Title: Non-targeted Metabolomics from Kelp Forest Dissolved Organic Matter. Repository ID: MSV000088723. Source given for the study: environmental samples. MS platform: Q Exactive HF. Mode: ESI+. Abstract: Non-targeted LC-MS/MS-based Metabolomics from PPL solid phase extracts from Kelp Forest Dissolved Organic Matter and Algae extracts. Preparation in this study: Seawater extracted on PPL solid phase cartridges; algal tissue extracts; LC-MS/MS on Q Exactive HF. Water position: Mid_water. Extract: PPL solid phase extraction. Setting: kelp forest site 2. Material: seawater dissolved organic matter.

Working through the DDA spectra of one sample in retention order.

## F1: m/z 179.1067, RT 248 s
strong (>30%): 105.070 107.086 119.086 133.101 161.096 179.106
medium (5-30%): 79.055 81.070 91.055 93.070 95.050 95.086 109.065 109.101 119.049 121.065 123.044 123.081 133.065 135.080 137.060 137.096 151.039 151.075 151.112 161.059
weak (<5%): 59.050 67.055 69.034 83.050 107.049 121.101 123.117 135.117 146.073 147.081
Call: Composition C11H15O2+; not identified further.
Peak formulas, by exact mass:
  59.050 C3H7O+
  67.055 C5H7+
  69.034 C4H5O+
  79.055 C6H7+
  81.070 C6H9+ (C5H6O2 lost)
  91.055 C7H7+ (C4H8O2 lost)
  93.070 C7H9+ (C4H6O2 lost)
  95.050 C6H7O+ (C5H8O lost)
  95.086 C7H11+ (C4H4O2 lost)
  105.070 C8H9+ (C3H6O2 lost)
  107.049 C7H7O+ (C4H8O lost)
  107.086 C8H11+ (C3H4O2 lost)
  109.065 C7H9O+ (C4H6O lost)
  109.101 C8H13+ (C3H2O2 lost)
  119.049 C8H7O+ (C3H8O lost)
  119.086 C9H11+ (C2H4O2 lost)
  121.065 C8H9O+ (C3H6O lost)
  121.101 C9H13+ (C2H2O2 lost)
  123.044 C7H7O2+ (C4H8 lost)
  123.081 C8H11O+ (C3H4O lost)
  123.117 C9H15+ (C2O2 lost)
  133.065 C9H9O+ (C2H6O lost)
  133.101 C10H13+ (CH2O2 lost)
  135.080 C9H11O+ (C2H4O lost)
  135.117 C10H15+ (CO2 lost)
  137.060 C8H9O2+ (C3H6 lost)
  137.096 C9H13O+ (C2H2O lost)
  147.081 C10H11O+ (CH4O lost)
  151.075 C9H11O2+ (C2H4 lost)
  151.112 C10H15O+ (CO lost)
  161.096 C11H13O+ (H2O lost)
  179.106 C11H15O2+ precursor

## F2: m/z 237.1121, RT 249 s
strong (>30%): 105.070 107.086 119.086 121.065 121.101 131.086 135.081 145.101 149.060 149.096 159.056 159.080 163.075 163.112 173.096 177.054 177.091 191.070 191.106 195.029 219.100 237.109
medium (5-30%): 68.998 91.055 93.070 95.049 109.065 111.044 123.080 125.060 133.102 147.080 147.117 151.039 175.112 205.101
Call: Composition C13H17O4+; not identified further.
Peak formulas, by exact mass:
  68.998 C3HO2+
  91.055 C7H7+
  93.070 C7H9+
  95.049 C6H7O+
  105.070 C8H9+
  107.086 C8H11+
  109.065 C7H9O+
  111.044 C6H7O2+
  119.086 C9H11+
  121.065 C8H9O+
  121.101 C9H13+
  123.080 C8H11O+
  125.060 C7H9O2+
  131.086 C10H11+
  133.102 C10H13+
  135.081 C9H11O+
  145.101 C11H13+ (C2H4O4 lost)
  147.080 C10H11O+ (C3H6O3 lost)
  147.117 C11H15+ (C2H2O4 lost)
  149.060 C9H9O2+ (C4H8O2 lost)
  149.096 C10H13O+ (C3H4O3 lost)
  151.039 C8H7O3+ (C5H10O lost)
  163.075 C10H11O2+ (C3H6O2 lost)
  163.112 C11H15O+ (C2H2O3 lost)
  173.096 C12H13O+ (CH2O2 + H2O lost)
  175.112 C12H15O+ (CH2O3 lost)
  177.091 C11H13O2+ (C2H4O2 lost)
  191.106 C12H15O2+ (CH2O2 lost)

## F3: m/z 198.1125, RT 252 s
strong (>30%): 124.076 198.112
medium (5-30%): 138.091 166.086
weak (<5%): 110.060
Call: C10H16NO3+; most likely C10H15NO3 as [M+H]+. No structure assigned.
Peak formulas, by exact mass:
  124.076 C7H10NO+ (C3H6O2 lost)
  138.091 C8H12NO+ (C2H4O2 lost)
  166.086 C9H12NO2+ (CH4O lost)
  198.112 C10H16NO3+ precursor

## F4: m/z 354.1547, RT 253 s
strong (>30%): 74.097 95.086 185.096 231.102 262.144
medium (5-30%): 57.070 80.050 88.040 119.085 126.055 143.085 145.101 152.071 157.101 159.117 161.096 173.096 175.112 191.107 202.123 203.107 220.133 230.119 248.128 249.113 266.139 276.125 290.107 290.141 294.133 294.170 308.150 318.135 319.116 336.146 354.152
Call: Composition C17H24NO7+; not identified further.
Peak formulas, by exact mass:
  57.070 C4H9+
  74.097 C4H12N+
  80.050 C5H6N+
  88.040 C3H6NO2+
  95.086 C7H11+
  119.085 C9H11+
  126.055 C6H8NO2+
  143.085 C11H11+
  145.101 C11H13+
  152.071 C8H10NO2+
  157.101 C12H13+
  159.117 C12H15+
  161.096 C11H13O+
  173.096 C12H13O+
  175.112 C12H15O+
  185.096 C13H13O+
  191.107 C12H15O2+
  202.123 C13H16NO+
  203.107 C13H15O2+
  230.119 C14H16NO2+
  231.102 C14H15O3+
  248.128 C14H18NO3+
  249.113 C14H17O4+
  262.144 C15H20NO3+ (C2H4O4 lost)
  266.139 C14H20NO4+ (C3H4O3 lost)
  276.125 C15H18NO4+ (C2H6O3 lost)
  308.150 C16H22NO5+ (CH2O2 lost)
  318.135 C17H20NO5+ (2 H2O lost)
  336.146 C17H22NO6+ (H2O lost)
  354.152 C17H24NO7+ precursor

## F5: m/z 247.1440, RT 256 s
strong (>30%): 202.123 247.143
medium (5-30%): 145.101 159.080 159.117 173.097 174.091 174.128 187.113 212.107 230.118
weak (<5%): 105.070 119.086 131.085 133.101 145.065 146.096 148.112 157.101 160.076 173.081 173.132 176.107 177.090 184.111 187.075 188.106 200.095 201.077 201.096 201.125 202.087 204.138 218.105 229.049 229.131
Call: Composition C14H19N2O2+; not identified further.
Peak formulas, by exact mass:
  131.085 C10H11+
  145.101 C11H13+
  159.080 C11H11O+ (C3H8N2O lost)
  159.117 C12H15+ (C2H4N2O2 lost)
  173.097 C12H13O+ (C2H6N2O lost)
  174.091 C11H12NO+ (C3H7NO lost)
  174.128 C12H16N+ (C2H3NO2 lost)
  187.075 C12H11O2+ (C2H8N2 lost)
  187.113 C13H15O+ (CH4N2O lost)
  202.123 C13H16NO+ (CH3NO lost)
  212.107 C14H14NO+ (H2O + NH3 lost)
  230.118 C14H16NO2+ (NH3 lost)
  247.143 C14H19N2O2+ precursor

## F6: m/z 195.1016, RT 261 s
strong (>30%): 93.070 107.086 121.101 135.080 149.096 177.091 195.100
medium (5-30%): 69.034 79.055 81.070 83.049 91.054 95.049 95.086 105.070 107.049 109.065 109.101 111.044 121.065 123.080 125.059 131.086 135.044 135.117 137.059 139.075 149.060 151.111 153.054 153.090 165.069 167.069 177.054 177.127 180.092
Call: Unassigned.

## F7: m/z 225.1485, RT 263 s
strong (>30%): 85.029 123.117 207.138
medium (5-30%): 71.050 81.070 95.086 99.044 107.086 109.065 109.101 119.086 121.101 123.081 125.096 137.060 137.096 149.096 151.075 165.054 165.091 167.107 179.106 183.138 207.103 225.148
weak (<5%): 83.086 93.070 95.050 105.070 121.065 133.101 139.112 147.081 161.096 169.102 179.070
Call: Composition C13H21O3+; not identified further.
Peak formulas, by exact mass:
  71.050 C4H7O+
  81.070 C6H9+
  85.029 C4H5O2+
  93.070 C7H9+
  95.086 C7H11+
  99.044 C5H7O2+
  105.070 C8H9+
  107.086 C8H11+
  109.065 C7H9O+
  109.101 C8H13+
  119.086 C9H11+
  121.101 C9H13+
  123.081 C8H11O+
  123.117 C9H15+
  125.096 C8H13O+
  133.101 C10H13+ (C3H8O3 lost)
  137.060 C8H9O2+ (C5H12O lost)
  137.096 C9H13O+ (C4H8O2 lost)
  147.081 C10H11O+ (C3H10O2 lost)
  149.096 C10H13O+ (C3H8O2 lost)
  151.075 C9H11O2+ (C4H10O lost)
  165.091 C10H13O2+ (C3H8O lost)
  167.107 C10H15O2+ (C3H6O lost)
  183.138 C11H19O2+ (C2H2O lost)
  207.138 C13H19O2+ (H2O lost)
  225.148 C13H21O3+ precursor

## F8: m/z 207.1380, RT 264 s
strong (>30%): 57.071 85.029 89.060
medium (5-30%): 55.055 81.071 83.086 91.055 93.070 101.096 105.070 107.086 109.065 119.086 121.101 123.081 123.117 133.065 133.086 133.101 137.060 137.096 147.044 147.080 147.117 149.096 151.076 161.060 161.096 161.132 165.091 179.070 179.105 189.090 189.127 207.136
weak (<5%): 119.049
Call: Composition C13H19O2+; not identified further.
Peak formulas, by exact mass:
  55.055 C4H7+
  57.071 C4H9+
  81.071 C6H9+
  83.086 C6H11+
  85.029 C4H5O2+
  91.055 C7H7+
  93.070 C7H9+
  101.096 C6H13O+
  105.070 C8H9+
  107.086 C8H11+
  109.065 C7H9O+ (C6H10O lost)
  119.049 C8H7O+ (C5H12O lost)
  119.086 C9H11+ (C4H8O2 lost)
  121.101 C9H13+ (C4H6O2 lost)
  123.081 C8H11O+ (C5H8O lost)
  123.117 C9H15+ (C4H4O2 lost)
  133.065 C9H9O+ (C4H10O lost)
  133.101 C10H13+ (C3H6O2 lost)
  137.060 C8H9O2+ (C5H10 lost)
  137.096 C9H13O+ (C4H6O lost)
  147.080 C10H11O+ (C3H8O lost)
  147.117 C11H15+ (C2H4O2 lost)
  149.096 C10H13O+ (C3H6O lost)
  151.076 C9H11O2+ (C4H8 lost)
  161.096 C11H13O+ (C2H6O lost)
  161.132 C12H17+ (CH2O2 lost)
  165.091 C10H13O2+ (C3H6 lost)
  189.127 C13H17O+ (H2O lost)
  207.136 C13H19O2+ precursor

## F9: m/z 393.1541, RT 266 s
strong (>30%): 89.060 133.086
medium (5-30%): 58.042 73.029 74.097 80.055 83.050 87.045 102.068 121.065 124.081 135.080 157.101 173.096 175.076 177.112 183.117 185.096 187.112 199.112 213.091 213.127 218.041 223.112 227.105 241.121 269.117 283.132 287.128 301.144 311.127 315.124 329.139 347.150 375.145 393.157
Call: C20H25O8+; most likely C20H24O8 as [M+H]+. No structure assigned.
Peak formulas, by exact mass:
  73.029 C3H5O2+
  83.050 C5H7O+
  87.045 C4H7O2+
  89.060 C4H9O2+
  121.065 C8H9O+
  133.086 C6H13O3+
  135.080 C9H11O+
  157.101 C12H13+
  173.096 C12H13O+
  175.076 C11H11O2+
  177.112 C8H17O4+
  183.117 C14H15+
  185.096 C13H13O+
  187.112 C13H15O+
  199.112 C14H15O+
  213.091 C14H13O2+
  213.127 C15H17O+
  223.112 C16H15O+
  269.117 C17H17O3+
  287.128 C17H19O4+
  301.144 C18H21O4+ (C2H4O4 lost)
  315.124 C18H19O5+ (C2H6O3 lost)
  329.139 C19H21O5+ (CH2O2 + H2O lost)
  347.150 C19H23O6+ (CH2O2 lost)
  375.145 C20H23O7+ (H2O lost)
  393.157 C20H25O8+ precursor

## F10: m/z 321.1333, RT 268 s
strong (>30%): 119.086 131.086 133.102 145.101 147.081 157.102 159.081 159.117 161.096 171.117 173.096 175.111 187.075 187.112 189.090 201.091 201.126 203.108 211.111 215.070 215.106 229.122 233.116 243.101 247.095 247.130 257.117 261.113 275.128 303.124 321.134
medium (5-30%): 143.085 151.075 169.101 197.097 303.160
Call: C17H21O6+; most likely C17H20O6 as [M+H]+. No structure assigned.
Peak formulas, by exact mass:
  119.086 C9H11+
  131.086 C10H11+
  133.102 C10H13+
  143.085 C11H11+
  145.101 C11H13+
  147.081 C10H11O+
  151.075 C9H11O2+
  157.102 C12H13+
  159.081 C11H11O+
  159.117 C12H15+
  161.096 C11H13O+
  169.101 C13H13+
  171.117 C13H15+
  173.096 C12H13O+
  175.111 C12H15O+
  187.075 C12H11O2+
  187.112 C13H15O+
  197.097 C14H13O+
  201.091 C13H13O2+
  203.108 C13H15O2+
  215.070 C13H11O3+
  215.106 C14H15O2+
  229.122 C15H17O2+ (C2H4O4 lost)
  243.101 C15H15O3+ (C2H6O3 lost)
  257.117 C16H17O3+ (CH2O2 + H2O lost)
  261.113 C15H17O4+ (C2H4O2 lost)
  275.128 C16H19O4+ (CH2O2 lost)
  303.124 C17H19O5+ (H2O lost)
  321.134 C17H21O6+ precursor

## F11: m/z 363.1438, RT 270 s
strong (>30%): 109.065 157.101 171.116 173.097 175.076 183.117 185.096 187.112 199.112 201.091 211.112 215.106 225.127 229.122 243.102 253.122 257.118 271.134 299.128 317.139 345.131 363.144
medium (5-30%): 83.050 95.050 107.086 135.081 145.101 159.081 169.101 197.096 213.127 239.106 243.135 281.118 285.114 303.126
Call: C19H23O7+; most likely C19H22O7 as [M+H]+. No structure assigned.
Peak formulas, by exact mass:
  83.050 C5H7O+
  95.050 C6H7O+
  107.086 C8H11+
  109.065 C7H9O+
  135.081 C9H11O+
  145.101 C11H13+
  157.101 C12H13+
  159.081 C11H11O+
  169.101 C13H13+
  173.097 C12H13O+
  175.076 C11H11O2+
  183.117 C14H15+
  185.096 C13H13O+
  187.112 C13H15O+
  197.096 C14H13O+
  199.112 C14H15O+
  201.091 C13H13O2+
  211.112 C15H15O+
  213.127 C15H17O+
  225.127 C16H17O+
  229.122 C15H17O2+
  243.102 C15H15O3+
  253.122 C17H17O2+
  257.118 C16H17O3+
  271.134 C17H19O3+ (C2H4O4 lost)
  281.118 C18H17O3+ (CH6O4 lost)
  285.114 C17H17O4+ (C2H6O3 lost)
  299.128 C18H19O4+ (CH2O2 + H2O lost)
  317.139 C18H21O5+ (CH2O2 lost)
  363.144 C19H23O7+ precursor
Ranked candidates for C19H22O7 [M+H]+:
  Nagilactone C, CC(C)c1oc(=O)cc2c1C(O)C1OC(=O)C3(C)C(O)C4OC4C2(C)C13, p=28%
  something else, p=72%

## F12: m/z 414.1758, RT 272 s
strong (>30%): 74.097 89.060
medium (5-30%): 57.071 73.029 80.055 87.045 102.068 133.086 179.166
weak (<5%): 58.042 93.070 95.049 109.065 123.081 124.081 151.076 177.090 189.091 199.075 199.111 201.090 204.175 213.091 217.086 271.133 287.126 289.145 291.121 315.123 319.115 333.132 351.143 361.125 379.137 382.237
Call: Composition C19H28NO9+; not identified further.
Peak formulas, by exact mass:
  57.071 C4H9+
  73.029 C3H5O2+
  87.045 C4H7O2+
  89.060 C4H9O2+
  133.086 C6H13O3+
  189.091 C12H13O2+

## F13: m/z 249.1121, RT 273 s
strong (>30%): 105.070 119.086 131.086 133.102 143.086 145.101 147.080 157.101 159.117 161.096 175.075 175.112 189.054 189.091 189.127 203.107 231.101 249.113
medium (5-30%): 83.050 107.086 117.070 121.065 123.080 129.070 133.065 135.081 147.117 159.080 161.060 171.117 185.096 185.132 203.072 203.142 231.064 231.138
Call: Composition C14H17O4+; not identified further.
Peak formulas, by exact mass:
  83.050 C5H7O+
  105.070 C8H9+
  107.086 C8H11+
  117.070 C9H9+
  119.086 C9H11+
  121.065 C8H9O+
  123.080 C8H11O+
  129.070 C10H9+
  131.086 C10H11+
  133.065 C9H9O+
  133.102 C10H13+
  135.081 C9H11O+
  143.086 C11H11+
  145.101 C11H13+
  147.080 C10H11O+
  147.117 C11H15+
  157.101 C12H13+ (C2H4O4 lost)
  159.080 C11H11O+ (C3H6O3 lost)
  159.117 C12H15+ (C2H2O4 lost)
  161.060 C10H9O2+ (C4H8O2 lost)
  161.096 C11H13O+ (C3H4O3 lost)
  171.117 C13H15+ (CH2O4 lost)
  175.075 C11H11O2+ (C3H6O2 lost)
  175.112 C12H15O+ (C2H2O3 lost)
  185.096 C13H13O+ (CH2O2 + H2O lost)
  189.091 C12H13O2+ (C2H4O2 lost)
  203.072 C12H11O3+ (C2H6O lost)
  203.107 C13H15O2+ (CH2O2 lost)
  249.113 C14H17O4+ precursor

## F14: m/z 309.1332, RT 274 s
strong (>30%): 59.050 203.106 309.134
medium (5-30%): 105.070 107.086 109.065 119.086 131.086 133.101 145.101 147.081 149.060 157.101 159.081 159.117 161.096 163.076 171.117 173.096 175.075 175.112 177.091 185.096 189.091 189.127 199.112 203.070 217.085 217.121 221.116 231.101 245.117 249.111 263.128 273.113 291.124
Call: C16H21O6+; most likely C16H20O6 as [M+H]+. No structure assigned.
Peak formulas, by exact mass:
  59.050 C3H7O+
  105.070 C8H9+
  107.086 C8H11+
  109.065 C7H9O+
  119.086 C9H11+
  131.086 C10H11+
  133.101 C10H13+
  145.101 C11H13+
  147.081 C10H11O+
  149.060 C9H9O2+
  157.101 C12H13+
  159.081 C11H11O+
  159.117 C12H15+
  161.096 C11H13O+
  163.076 C10H11O2+
  171.117 C13H15+
  173.096 C12H13O+
  175.075 C11H11O2+
  175.112 C12H15O+
  177.091 C11H13O2+
  185.096 C13H13O+
  189.091 C12H13O2+
  199.112 C14H15O+
  203.070 C12H11O3+
  245.117 C15H17O3+ (CH2O2 + H2O lost)
  263.128 C15H19O4+ (CH2O2 lost)
  273.113 C16H17O4+ (2 H2O lost)
  291.124 C16H19O5+ (H2O lost)
  309.134 C16H21O6+ precursor

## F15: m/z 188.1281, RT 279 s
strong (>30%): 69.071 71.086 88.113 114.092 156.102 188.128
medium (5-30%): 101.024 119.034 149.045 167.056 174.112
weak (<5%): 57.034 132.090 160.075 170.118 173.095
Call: C9H18NO3+; most likely C9H17NO3 as [M+H]+. No structure assigned.
Peak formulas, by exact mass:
  57.034 C3H5O+
  69.071 C5H9+
  71.086 C5H11+
  88.113 C5H14N+
  101.024 C4H5O3+ (C5H13N lost)
  114.092 C6H12NO+ (C3H6O2 lost)
  156.102 C8H14NO2+ (CH4O lost)
  174.112 C8H16NO3+ (CH2 lost)
  188.128 C9H18NO3+ precursor

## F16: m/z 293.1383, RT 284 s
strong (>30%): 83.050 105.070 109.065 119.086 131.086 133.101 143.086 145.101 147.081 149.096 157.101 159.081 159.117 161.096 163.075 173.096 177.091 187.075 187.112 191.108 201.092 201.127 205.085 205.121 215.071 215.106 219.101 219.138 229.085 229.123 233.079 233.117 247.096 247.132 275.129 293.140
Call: Composition C16H21O5+; not identified further.
Peak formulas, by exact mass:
  83.050 C5H7O+
  105.070 C8H9+
  109.065 C7H9O+
  119.086 C9H11+
  131.086 C10H11+
  133.101 C10H13+
  143.086 C11H11+
  145.101 C11H13+
  147.081 C10H11O+
  149.096 C10H13O+
  157.101 C12H13+
  159.081 C11H11O+
  159.117 C12H15+
  161.096 C11H13O+
  163.075 C10H11O2+
  173.096 C12H13O+
  177.091 C11H13O2+
  187.075 C12H11O2+
  187.112 C13H15O+
  191.108 C12H15O2+
  201.092 C13H13O2+ (C3H8O3 lost)
  201.127 C14H17O+ (C2H4O4 lost)
  215.071 C13H11O3+ (C3H10O2 lost)
  219.138 C14H19O2+ (C2H2O3 lost)
  229.123 C15H17O2+ (CH2O2 + H2O lost)
  247.096 C14H15O4+ (C2H6O lost)
  275.129 C16H19O4+ (H2O lost)
  293.140 C16H21O5+ precursor

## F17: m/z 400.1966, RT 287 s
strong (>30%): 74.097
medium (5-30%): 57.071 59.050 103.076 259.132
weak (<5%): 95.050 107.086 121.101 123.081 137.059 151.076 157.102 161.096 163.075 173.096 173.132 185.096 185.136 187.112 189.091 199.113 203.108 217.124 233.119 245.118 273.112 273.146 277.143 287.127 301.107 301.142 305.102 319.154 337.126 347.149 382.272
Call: Composition C19H30NO8+; not identified further.
Peak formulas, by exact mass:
  57.071 C4H9+
  59.050 C3H7O+
  103.076 C5H11O2+

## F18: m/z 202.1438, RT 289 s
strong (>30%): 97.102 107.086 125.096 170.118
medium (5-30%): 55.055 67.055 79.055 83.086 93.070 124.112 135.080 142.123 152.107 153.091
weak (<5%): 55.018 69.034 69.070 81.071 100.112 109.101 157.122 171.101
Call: C10H20NO3+; most likely C10H19NO3 as [M+H]+. No structure assigned.
Peak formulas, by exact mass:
  55.055 C4H7+
  67.055 C5H7+
  69.034 C4H5O+
  79.055 C6H7+
  81.071 C6H9+
  83.086 C6H11+
  93.070 C7H9+
  97.102 C7H13+
  107.086 C8H11+ (C2H9NO3 lost)
  124.112 C8H14N+ (C2H6O3 lost)
  125.096 C8H13O+ (C2H7NO2 lost)
  135.080 C9H11O+ (CH9NO2 lost)
  142.123 C8H16NO+ (C2H4O2 lost)
  152.107 C9H14NO+ (CH6O2 lost)
  153.091 C9H13O2+ (CH7NO lost)
  170.118 C9H16NO2+ (CH4O lost)
Ranked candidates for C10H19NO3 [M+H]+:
  methyl 9-amino-9-oxononanoate, COC(=O)CCCCCCCC(N)=O, p=42%
  10-amino-10-oxodecanoic acid, NC(=O)CCCCCCCCC(=O)O, p=3%
  8-amino-3,6-dimethyl-8-oxooctanoic acid, CC(CCC(C)CC(=O)O)CC(N)=O, p=3%
  something else, p=52%
